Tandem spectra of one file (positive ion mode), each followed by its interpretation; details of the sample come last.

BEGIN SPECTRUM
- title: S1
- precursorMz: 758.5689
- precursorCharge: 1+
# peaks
184.074, int 13 "C5H15NO4P+"
281.051, int 2
341.022, int 1
355.077, int 1
367.331, int 1
385.338, int 1
435.350, int 1
503.115, int 1
617.611, int 1
653.530, int 1
673.637, int 3
676.610, int 1
696.614, int 1
700.603, int 1
741.588, int 1
741.614, int 1
756.128, int 1
758.570, int 100 "C42H81NO8P+ precursor"
END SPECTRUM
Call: Lipid: PC 34:2 (C42H80NO8P, [M+H]+). RT 535 s.

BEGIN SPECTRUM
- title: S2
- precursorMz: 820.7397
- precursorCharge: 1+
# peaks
211.206, int 3
237.222, int 6 "C16H29O+"
265.253, int 8 "C18H33O+"
285.243, int 3
339.290, int 5 "C21H39O3+"
521.456, int 100 "C33H61O4+"
522.415, int 7 "C31H56NO5+"
522.954, int 7
523.298, int 3
523.478, int 9
547.471, int 51 "C35H63O4+"
549.487, int 79 "C35H65O4+"
575.502, int 75 "C37H67O4+"
577.518, int 37 "C37H69O4+"
603.534, int 65 "C39H71O4+"
803.715, int 25 "C51H95O6+"
818.121, int 7
820.739, int 52 "C51H98NO6+ precursor"
END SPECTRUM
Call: triacylglycerol; TG 48:2; C51H94O6; [M+NH4]+. RT 605 s.

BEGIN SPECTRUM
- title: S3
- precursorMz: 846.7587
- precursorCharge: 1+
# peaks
237.220, int 8 "C16H29O+"
265.251, int 7 "C18H33O+"
311.257, int 9 "C19H35O3+"
339.288, int 11 "C21H39O3+"
521.455, int 13 "C33H61O4+"
547.469, int 78 "C35H63O4+"
549.356, int 9
549.486, int 38 "C35H65O4+"
573.486, int 24 "C37H65O4+"
575.500, int 100 "C37H67O4+"
576.508, int 6
577.507, int 7
601.517, int 31 "C39H69O4+"
603.532, int 52 "C39H71O4+"
629.551, int 5 "C41H73O4+"
829.727, int 37 "C53H97O6+"
844.052, int 8
846.753, int 54 "C53H100NO6+ precursor"
END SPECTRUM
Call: Level 3: TG 50:3 | C53H96O6 | [M+NH4]+. Only the total of carbons and double bonds is known. RT 608 s.

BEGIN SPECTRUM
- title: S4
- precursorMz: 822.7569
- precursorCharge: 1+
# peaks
211.205, int 4
239.237, int 5 "C16H31O+"
265.253, int 4 "C18H33O+"
313.274, int 3
521.458, int 11 "C33H61O4+"
523.471, int 95 "C33H63O4+"
549.487, int 100 "C35H65O4+"
551.503, int 58 "C35H67O4+"
577.518, int 93 "C37H69O4+"
605.551, int 6 "C39H73O4+"
805.730, int 9 "C51H97O6+"
820.132, int 5
822.755, int 59 "C51H100NO6+ precursor"
END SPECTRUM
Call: Lipid: TG 48:1 (C51H96O6, [M+NH4]+). RT 618 s.

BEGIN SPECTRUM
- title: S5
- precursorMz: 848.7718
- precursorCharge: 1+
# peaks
237.222, int 4
265.253, int 6 "C18H33O+"
313.275, int 6 "C19H37O3+"
339.290, int 5 "C21H39O3+"
523.473, int 4
547.474, int 6 "C35H63O4+"
549.487, int 100 "C35H65O4+"
551.028, int 4
551.509, int 10
575.503, int 71 "C37H67O4+"
577.518, int 83 "C37H69O4+"
603.534, int 59 "C39H71O4+"
831.747, int 19 "C53H99O6+"
846.063, int 5
848.771, int 56 "C53H102NO6+ precursor"
END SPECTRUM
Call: Lipid: TG 50:2 (C53H98O6, [M+NH4]+). RT 621 s.

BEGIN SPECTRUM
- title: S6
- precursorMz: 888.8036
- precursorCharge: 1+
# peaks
339.289, int 4 "C21H39O3+"
563.505, int 9 "C36H67O4+"
575.505, int 7 "C37H67O4+"
577.519, int 15 "C37H69O4+"
589.519, int 87 "C38H69O4+"
591.534, int 14 "C38H71O4+"
601.519, int 8 "C39H69O4+"
603.536, int 61 "C39H71O4+"
615.537, int 15 "C40H71O4+"
617.552, int 9 "C40H73O4+"
629.551, int 5 "C41H73O4+"
871.774, int 11 "C56H103O6+"
888.802, int 100 "C56H106NO6+ precursor"
END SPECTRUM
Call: [M+NH4]+ of TG 53:3, C56H102O6 (rule-based lipid annotation). RT 631 s.

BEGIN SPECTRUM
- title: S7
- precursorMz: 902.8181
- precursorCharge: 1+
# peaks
265.252, int 8 "C18H33O+"
339.289, int 9 "C21H39O3+"
575.504, int 8 "C37H67O4+"
577.519, int 19 "C37H69O4+"
601.612, int 5
603.533, int 100 "C39H71O4+"
604.576, int 13
604.953, int 11
604.982, int 3
605.326, int 42
605.520, int 7
605.721, int 7
629.551, int 16 "C41H73O4+"
631.568, int 9 "C41H75O4+"
867.784, int 4
885.792, int 36 "C57H105O6+"
899.938, int 7
902.817, int 66 "C57H108NO6+ precursor"
END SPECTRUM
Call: Level 3: TG 54:3 | C57H104O6 | [M+NH4]+. RT 636 s.

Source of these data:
Species: Homo sapiens
Study design: Lipidomics of HuH-7_Lok liver cells with stable overexpression of NAFLD-associated genes (TM6SF2 wild type and E167K variant) or antisense knockdown, grown in delipidated serum medium and loaded with oleic acid. The design compares variant and wild-type overexpression with vector controls, and knockdown with scrambled controls.
This injection: material: cells; dose: 200 uM; medium: delipidated serum DMEM; genotype: LOC antisense knockdown; time: 24 hours; treatment: BSA-oleic acid; method: positive mode QTOF; strain: HuH-7_Lok
Dataset: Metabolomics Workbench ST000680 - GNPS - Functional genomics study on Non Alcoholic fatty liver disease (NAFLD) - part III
